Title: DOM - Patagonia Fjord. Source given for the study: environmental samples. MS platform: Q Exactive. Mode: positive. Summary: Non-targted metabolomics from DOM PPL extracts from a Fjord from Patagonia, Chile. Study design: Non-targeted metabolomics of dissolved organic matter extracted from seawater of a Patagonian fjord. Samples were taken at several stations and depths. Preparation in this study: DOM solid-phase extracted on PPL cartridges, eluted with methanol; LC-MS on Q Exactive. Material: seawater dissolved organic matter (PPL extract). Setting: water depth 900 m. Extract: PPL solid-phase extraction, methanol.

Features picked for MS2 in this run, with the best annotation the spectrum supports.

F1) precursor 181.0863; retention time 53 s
over 40%: 181.0858 [C10H13O3+ precursor] | 10 to 40%: 135.0803 | up to 10%: 79.0543 [C6H7+] / 81.0337 [C5H5O+] / 84.9598 / 85.0284 [C4H5O2+ loss of C6H8O] / 86.0319 / 93.0698 [C7H9+ loss of C3H4O3] / 95.0491 [C6H7O+ loss of C4H6O2] / 99.0440 [C5H7O2+ loss of C5H6O] / 107.0854 [C8H11+ loss of C2H2O3] / 111.0804 [C7H11O+ loss of C3H2O2] / 111.9683 / 121.0647 / 121.1009 / 122.0726 [C8H10O+•] / 123.0438 [C7H7O2+ loss of C3H6O] / 123.0804 / 128.0422 / 129.9787 / 135.1165 / 136.0756 / 139.0754 [C8H11O2+ loss of C2H2O] / 139.9632 / 153.0906 [C9H13O2+ loss of CO] / 157.9730 / 163.0752 [C10H11O2+ loss of H2O] / 163.0952
Result: Composition C10H13O3+; not identified further. (p = 1.00)

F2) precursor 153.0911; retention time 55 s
over 40%: 153.0910 [C9H13O2+ precursor] | 10 to 40%: 95.0492 [C6H7O+ loss of C3H6O] / 109.0648 [C7H9O+ loss of C2H4O] / 111.0804 [C7H11O+ loss of C2H2O] | up to 10%: 79.0544 [C6H7+ loss of C3H6O2] / 81.0700 [C6H9+ loss of C3H4O2] / 83.0493 / 91.0542 [C7H7+ loss of C2H6O2] / 93.0700 [C7H9+ loss of C2H4O2] / 97.0648 [C6H9O+ loss of C3H4O] / 107.0490 [C7H7O+ loss of C2H6O] / 107.0855 [C8H11+ loss of CH2O2] / 111.0442 [C6H7O2+ loss of C3H6] / 111.9683 / 117.0699 / 125.0599 [C7H9O2+ loss of C2H4] / 125.0961 / 130.0169 / 135.0443 / 135.0553 / 135.0805 / 138.0676
Result: Composition C9H13O2+; not identified further. (p = 1.00)

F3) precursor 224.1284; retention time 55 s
over 40%: 224.1278 [C12H18NO3+ precursor] | 10 to 40%: 165.0547 [C9H9O3+ loss of C3H9N] | up to 10%: 79.0544 [C6H7+] / 85.0283 [C4H5O2+] / 87.0439 [C4H7O2+] / 91.0540 [C7H7+] / 93.0699 [C7H9+] / 94.0649 [C6H8N+] / 97.0285 [C5H5O2+] / 101.0594 [C5H9O2+] / 111.0441 [C6H7O2+] / 113.9635 / 119.0492 [C8H7O+] / 121.0648 / 123.0802 / 124.0838 / 153.0544 [C8H9O3+ loss of C4H9N] / 155.9748 / 157.0498 / 159.9689 / 171.0655 / 177.9559 / 178.0862 [C10H12NO2+ loss of C2H6O] / 189.0753 / 196.0960 [C10H14NO3+ loss of C2H4] / 200.9719 / 206.0801 / 206.1152
Result: Composition C12H18NO3+; not identified further. (p = 0.99)

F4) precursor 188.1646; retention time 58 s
over 40%: 86.0965 [C5H12N+] / 112.1120 [C7H14N+ loss of C3H8O2] / 188.1645 [C10H22NO2+ precursor] | 10 to 40%: 97.0648 [C6H9O+ loss of C4H13NO] / 115.0753 [C6H11O2+ loss of C4H11N] / 128.0706 / 170.1539 [C10H20NO+ loss of H2O] | up to 10%: 83.0493 / 84.0446 [C4H6NO+] / 84.0811 / 85.0287 / 98.0965 / 111.0441 / 111.0802 [C7H11O+ loss of C3H11NO] / 112.0756 / 125.0960 / 126.0549 / 130.0862 [C6H12NO2+ loss of C4H10] / 130.1226 [C7H16NO+ loss of C3H6O] / 142.0860 / 152.1433 / 153.0913 / 156.1023 / 165.0140 / 170.0811 / 170.1172
Result: Composition C10H22NO2+; not identified further. (p = 0.99)

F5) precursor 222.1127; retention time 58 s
over 40%: 222.1127 [C12H16NO3+ precursor] | up to 10%: 86.0965 [C5H12N+] / 87.0442 [C4H7O2+] / 94.0652 [C6H8N+] / 99.0439 [C5H7O2+] / 111.0441 [C6H7O2+] / 118.0861 [C5H12NO2+] / 132.0656 [C5H10NO3+ loss of C7H6] / 134.0963 [C9H12N+ loss of C3H4O3] / 136.0616 / 136.0759 [C8H10NO+ loss of C4H6O2] / 141.0548 [C7H9O3+ loss of C5H7N] / 146.0965 [C10H12N+ loss of C2H4O3] / 152.0709 [C8H10NO2+ loss of C4H6O] / 162.0908 [C10H12NO+ loss of C2H4O2] / 164.0705 [C9H10NO2+ loss of C3H6O] / 172.0965 [C8H14NO3+ loss of C4H2] / 176.0702 [C10H10NO2+ loss of C2H6O] / 176.1069 [C11H14NO+ loss of CH2O2] / 178.0859 [C10H12NO2+ loss of C2H4O] / 178.1227 [C11H16NO+ loss of CO2] / 180.1132 / 187.0604 / 190.1079 / 194.0806 [C10H12NO3+ loss of C2H4] / 204.0647 / 204.1018 [C12H14NO2+ loss of H2O] / 204.1396
Result: Ion C12H16NO3+, likely [M+H]+ of C12H15NO3; structure open. (p = 0.83)

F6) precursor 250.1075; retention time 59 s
over 40%: 250.1077 [C13H16NO4+ precursor] | 10 to 40%: 232.0968 [C13H14NO3+ loss of H2O] | up to 10%: 99.0441 [C5H7O2+] / 109.0654 / 126.0552 / 140.0702 / 146.0962 / 151.0753 [C9H11O2+ loss of C4H5NO2] / 160.1123 [C11H14N+ loss of C2H2O4] / 162.0911 / 164.0706 [C9H10NO2+ loss of C4H6O2] / 168.0657 / 169.0862 [C9H13O3+ loss of C4H3NO] / 180.1024 [C10H14NO2+ loss of C3H2O2] / 187.0968 / 188.0705 [C11H10NO2+ loss of C2H6O2] / 188.1070 [C12H14NO+ loss of CH2O3] / 189.0784 / 190.0857 [C11H12NO2+ loss of C2H4O2] / 194.0815 [C10H12NO3+ loss of C3H4O] / 197.0805 [C10H13O4+ loss of C3H3N] / 204.1012 [C12H14NO2+ loss of CH2O2] / 206.1180 [C12H16NO2+ loss of CO2] / 214.0867 [C13H12NO2+ loss of 2 H2O] / 215.0908 / 218.1023 / 232.1307 / 233.0926
Result: Composition C13H16NO4+; not identified further. (p = 0.99)

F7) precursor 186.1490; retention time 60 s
over 40%: 186.1488 [C10H20NO2+ precursor] | 10 to 40%: 86.0965 [C5H12N+] / 113.0597 [C6H9O2+ loss of C4H11N] / 128.1070 [C7H14NO+ loss of C3H6O] | up to 10%: 81.0700 / 83.0492 / 84.0808 / 84.9598 / 85.0649 / 86.0601 [C4H8NO+] / 95.0492 [C6H7O+ loss of C4H13NO] / 95.0852 / 98.0601 / 100.0757 [C5H10NO+ loss of C5H10O] / 109.0647 [C7H9O+ loss of C3H11NO] / 111.0440 / 112.0755 / 116.1070 [C6H14NO+ loss of C4H6O] / 126.0549 / 126.0914 / 140.0704 / 140.1068 / 144.0657 / 151.0751 / 154.0500 / 157.1098 / 168.1010 / 168.1384 [C10H18NO+ loss of H2O]
Result: Composition C10H20NO2+; not identified further. (p = 0.99)

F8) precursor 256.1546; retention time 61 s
over 40%: 256.1544 [C13H22NO4+ precursor] | 10 to 40%: 86.0965 [C5H12N+] | up to 10%: 82.0655 [C5H8N+] / 95.0492 [C6H7O+] / 97.0285 [C5H5O2+] / 99.0440 [C5H7O2+] / 101.0598 [C5H9O2+] / 111.0441 [C6H7O2+] / 111.0806 [C7H11O+] / 125.0597 [C7H9O2+] / 127.0866 / 128.0707 [C6H10NO2+] / 137.0599 [C8H9O2+] / 140.0705 [C7H10NO2+] / 142.0864 [C7H12NO2+] / 165.0547 / 173.0096 / 182.1174 [C10H16NO2+ loss of C3H6O2] / 196.1336 [C11H18NO2+ loss of C2H4O2] / 197.1063 / 198.1121 [C10H16NO3+ loss of C3H6O] / 210.1487 [C12H20NO2+ loss of CH2O2] / 220.1329 [C13H18NO2+ loss of 2 H2O] / 238.0718 / 238.1073 / 238.1437 [C13H20NO3+ loss of H2O] / 238.1805 / 239.1038
Result: Composition C13H22NO4+; not identified further. (p = 0.93)

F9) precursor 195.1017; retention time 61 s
over 40%: 195.1016 [C11H15O3+ precursor] | 10 to 40%: 122.0726 [C8H10O+•] / 149.0962 | up to 10%: 79.0546 / 89.0597 / 93.0699 [C7H9+] / 107.0493 / 107.0855 [C8H11+ loss of C3H4O3] / 111.0804 / 121.0648 / 121.1011 / 135.0442 [C8H7O2+ loss of C3H8O] / 135.0804 / 136.0474 / 136.0877 / 137.0598 / 137.0957 / 138.0664 / 153.0910 [C9H13O2+ loss of C2H2O] / 177.0894
Result: Ion C11H15O3+, likely [M+H]+ of C11H14O3; structure open. (p = 0.93).
Possible structures for C11H14O3 [M+H]+ (probability): Anisyl propionate, CCC(=O)OCc1ccc(OC)cc1, p=15%; something else, p=85%

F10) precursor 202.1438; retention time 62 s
over 40%: 86.0965 [C5H12N+] | 10 to 40%: 129.0546 [C6H9O3+ loss of C4H11N] / 202.1435 [C10H20NO3+ precursor] | up to 10%: 83.0493 [C5H7O+] / 97.0649 / 99.0441 / 100.0474 / 111.0442 [C6H7O2+ loss of C4H13NO] / 112.0759 / 128.9507 / 142.0862 / 184.0965
Result: Composition C10H20NO3+; not identified further. Class: Carboxylic acids and derivatives. (p = 1.00)

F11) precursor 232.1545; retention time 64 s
over 40%: 86.0965 [C5H12N+] / 232.1543 [C11H22NO4+ precursor] | up to 10%: 81.0700 / 99.0441 [C5H7O2+] / 109.0646 / 124.0392 [C6H6NO2+] / 127.0752 / 141.0546 / 141.0911 / 172.1328 / 214.1436 / 214.1797
Result: Composition C11H22NO4+; not identified further. Class: Carboxylic acids and derivatives. (p = 1.00)

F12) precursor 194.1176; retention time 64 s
over 40%: 194.1173 [C11H16NO2+ precursor] | 10 to 40%: 135.0440 [C8H7O2+ loss of C3H9N] / 176.1067 [C11H14NO+ loss of H2O] | up to 10%: 85.0286 / 86.0964 / 95.0856 / 99.0441 / 107.0489 [C7H7O+ loss of C4H9NO] / 120.0805 / 121.0885 / 123.0679 / 127.0390 / 132.0809 / 133.0885 / 134.0964 [C9H12N+ loss of C2H4O2] / 136.0756 [C8H10NO+ loss of C3H6O] / 141.9702 / 145.0492 / 148.0749 [C9H10NO+ loss of C2H6O] / 148.1118 / 150.0912 / 159.0650 / 162.0912 [C10H12NO+ loss of CH4O] / 166.0868 [C9H12NO2+ loss of C2H4] / 170.9727 / 171.0265 / 176.0695
Result: Composition C11H16NO2+; not identified further. (p = 1.00)

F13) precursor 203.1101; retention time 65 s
over 40%: 83.0493 [C5H7O+] / 85.0649 [C5H9O+] / 99.0441 [C5H7O2+] / 141.0910 [C8H13O2+ loss of C2H6S] / 203.1094 [C10H19O2S+ precursor] | 10 to 40%: 81.0700 [C6H9+] / 95.0855 [C7H11+] / 97.0648 [C6H9O+] / 113.0597 [C6H9O2+ loss of C4H10S] / 123.0804 | up to 10%: 79.0544 [C6H7+] / 86.0966 / 87.0998 / 93.0698 / 95.0493 / 99.0803 / 105.0698 / 109.0646 / 111.0438 / 111.0803 [C7H11O+ loss of C3H8OS] / 113.0958 / 125.0597 / 161.0956
Result: Composition C10H19O2S+; not identified further. (p = 0.91)

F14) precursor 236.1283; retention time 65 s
over 40%: 236.1276 [C13H18NO3+ precursor] | up to 10%: 84.9598 / 101.0595 [C5H9O2+] / 106.0649 [C7H8N+] / 113.0597 [C6H9O2+] / 120.0805 [C8H10N+] / 132.0809 [C9H10N+] / 141.0541 [C7H9O3+ loss of C6H9N] / 155.0696 [C8H11O3+ loss of C5H7N] / 158.0959 [C11H12N+ loss of C2H6O3] / 162.0910 [C10H12NO+ loss of C3H6O2] / 172.1120 [C12H14N+ loss of CH2O2 + H2O] / 174.1272 [C12H16N+ loss of CH2O3] / 176.1066 [C11H14NO+ loss of C2H4O2] / 178.0861 [C10H12NO2+ loss of C3H6O] / 183.0647 / 183.1011 [C10H15O3+ loss of C3H3N] / 190.0858 [C11H12NO2+ loss of C2H6O] / 190.1222 [C12H16NO+ loss of CH2O2] / 192.1008 / 192.1377 [C12H18NO+ loss of CO2] / 200.1069 [C13H14NO+ loss of 2 H2O] / 201.0751 / 212.9462 / 218.0797 / 218.1175 [C13H16NO2+ loss of H2O] / 218.1532 / 230.9568
Result: Composition C13H18NO3+; not identified further. (p = 0.98)

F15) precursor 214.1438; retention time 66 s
over 40%: 86.0965 [C5H12N+] / 141.0546 [C7H9O3+ loss of C4H11N] / 214.1434 [C11H20NO3+ precursor] | up to 10%: 83.0493 / 95.0492 [C6H7O+] / 99.0441 [C5H7O2+] / 113.0598 / 123.0440 / 141.0005 / 154.1224 / 156.1020 / 158.0271 / 196.1330 [C11H18NO2+ loss of H2O]
Result: Composition C11H20NO3+; not identified further. (p = 1.00)

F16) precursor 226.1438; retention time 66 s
over 40%: 226.1432 [C12H20NO3+ precursor] | 10 to 40%: 86.0965 [C5H12N+] / 107.0491 [C7H7O+] / 153.0547 [C8H9O3+ loss of C4H11N] / 180.1384 [C11H18NO+ loss of CH2O2] | up to 10%: 79.0542 [C6H7+] / 85.0282 [C4H5O2+] / 88.0214 / 108.0807 [C7H10N+] / 109.0646 [C7H9O+] / 111.0442 [C6H7O2+] / 123.0803 / 124.0836 / 127.0390 [C6H7O3+ loss of C6H13N] / 135.0441 / 145.0495 / 150.0912 [C9H12NO+ loss of C3H8O2] / 157.0174 / 159.0648 / 166.1219 [C10H16NO+ loss of C2H4O2] / 168.1019 [C9H14NO2+ loss of C3H6O] / 175.0272 / 190.1219 [C12H16NO+ loss of 2 H2O] / 194.0889 / 203.0223 / 208.0599 / 208.1067 / 208.1324 [C12H18NO2+ loss of H2O]
Result: Ion C12H20NO3+; neutral C12H19NO3, RDBE 4; structure open.

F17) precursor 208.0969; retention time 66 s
over 40%: 208.0966 [C11H14NO3+ precursor] | 10 to 40%: 190.0862 [C11H12NO2+ loss of H2O] | up to 10%: 84.9598 / 86.0964 / 102.9702 / 107.0729 [C7H9N+•] / 108.0806 [C7H10N+] / 120.0808 [C8H10N+ loss of C3H4O3] / 120.9804 / 121.0883 / 122.0599 [C7H8NO+ loss of C4H6O2] / 125.9860 / 137.0833 / 143.9966 / 144.0807 / 146.0962 [C10H12N+ loss of CH2O3] / 147.0681 [C9H9NO+•] / 148.0756 [C9H10NO+ loss of C2H4O2] / 149.0596 [C9H9O2+ loss of C2H5NO] / 149.0834 / 150.0913 [C9H12NO+ loss of C2H2O2] / 151.0626 / 161.0829 / 162.0912 [C10H12NO+ loss of CH2O2] / 164.1069 [C10H14NO+ loss of CO2] / 172.0758 / 172.1120 / 190.1224
Result: Composition C11H14NO3+; not identified further. (p = 0.91)

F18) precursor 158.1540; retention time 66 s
over 40%: 85.0649 [C5H9O+ loss of C4H11N] / 86.0965 [C5H12N+ loss of C4H8O] | 10 to 40%: 158.1540 [C9H20NO+ precursor] | up to 10%: 97.0076 / 106.9919 / 125.0025
Result: Ion C9H20NO+, likely [M+H]+ of C9H19NO; structure open. (p = 0.95).
Possible structures for C9H19NO [M+H]+ (probability): 5-(diethylamino)pentan-2-one, CCN(CC)CCCC(C)=O, p=24%; something else, p=76%

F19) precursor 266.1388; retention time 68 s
over 40%: 266.1393 [C14H20NO4+ precursor] | up to 10%: 86.0964 [C5H12N+] / 134.0965 [C9H12N+] / 136.0758 [C8H10NO+] / 148.0754 [C9H10NO+] / 150.0913 [C9H12NO+] / 172.1327 / 176.1072 [C11H14NO+ loss of C3H6O3] / 177.1155 [C11H15NO+•] / 178.0852 / 178.0994 [C11H14O2+•] / 180.1013 [C10H14NO2+ loss of C4H6O2] / 192.1018 [C11H14NO2+ loss of C3H6O2] / 194.1171 [C11H16NO2+ loss of C3H4O2] / 202.0865 [C12H12NO2+ loss of C2H8O2] / 202.1228 [C13H16NO+ loss of CH2O2 + H2O] / 204.1022 [C12H14NO2+ loss of C2H6O2] / 204.1381 [C13H18NO+ loss of CH2O3] / 206.1164 / 208.0971 [C11H14NO3+ loss of C3H6O] / 220.0977 [C12H14NO3+ loss of C2H6O] / 220.1329 [C13H18NO2+ loss of CH2O2] / 221.1295 / 230.1181 [C14H16NO2+ loss of 2 H2O] / 248.0892 / 248.1282 [C14H18NO3+ loss of H2O] / 248.1655 / 249.1238
Result: Composition C14H20NO4+; not identified further. (p = 0.97)

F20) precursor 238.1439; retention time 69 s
over 40%: 179.0702 [C10H11O3+ loss of C3H9N] / 238.1437 [C13H20NO3+ precursor] | 10 to 40%: 91.0542 [C7H7+] / 119.0491 [C8H7O+] | up to 10%: 79.0544 / 99.0441 / 105.0697 / 107.0855 [C8H11+] / 109.0648 / 120.0568 / 151.0755 / 202.1223 / 220.0963 / 220.1330 [C13H18NO2+ loss of H2O]
Result: Composition C13H20NO3+; not identified further. (p = 1.00)

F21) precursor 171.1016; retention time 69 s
over 40%: 95.0492 [C6H7O+ loss of C3H8O2] / 109.0648 [C7H9O+ loss of C2H6O2] | 10 to 40%: 93.0699 [C7H9+ loss of C2H6O3] / 111.0804 [C7H11O+ loss of C2H4O2] / 125.0598 / 135.0804 / 153.0910 [C9H13O2+ loss of H2O] / 171.1013 [C9H15O3+ precursor] | up to 10%: 79.0543 [C6H7+ loss of C3H8O3] / 81.0701 [C6H9+ loss of C3H6O3] / 83.0493 [C5H7O+ loss of C4H8O2] / 83.0857 [C6H11+ loss of C3H4O3] / 88.9527 / 89.0709 / 91.0543 [C7H7+ loss of C2H8O3] / 97.0648 / 99.0440 / 107.0855 [C8H11+ loss of CH2O2 + H2O] / 111.0441 / 125.0961 / 153.0552
Result: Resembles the [M+H]+ spectrum of a known compound (CC=CC(CC(=O)O)CC(=O)O, m/z 173.0808); the precursor differs by +CH2 -O. Formula C9H14O3, [M+H]+. Treat the relationship as a lead only.

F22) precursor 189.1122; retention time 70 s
over 40%: 95.0491 [C6H7O+ loss of C3H10O3] / 109.0648 [C7H9O+ loss of C2H8O3] / 153.0910 [C9H13O2+ loss of 2 H2O] | 10 to 40%: 81.0700 [C6H9+] / 93.0699 [C7H9+ loss of C2H8O4] / 111.0804 [C7H11O+ loss of C2H6O3] / 135.0804 | up to 10%: 83.0493 / 85.0649 [C5H9O+] / 107.0855 [C8H11+ loss of CH6O4] / 125.0961 / 127.0753 [C7H11O2+ loss of C2H6O2] / 171.1015 [C9H15O3+ loss of H2O] / 189.1131 [C9H17O4+ precursor]
Result: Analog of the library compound (CC=CC(CC(=O)O)CC(=O)O); mass difference +16.0313, +CH4. Likely C9H16O4, observed as [M+H]+. The scaffold is a hypothesis.
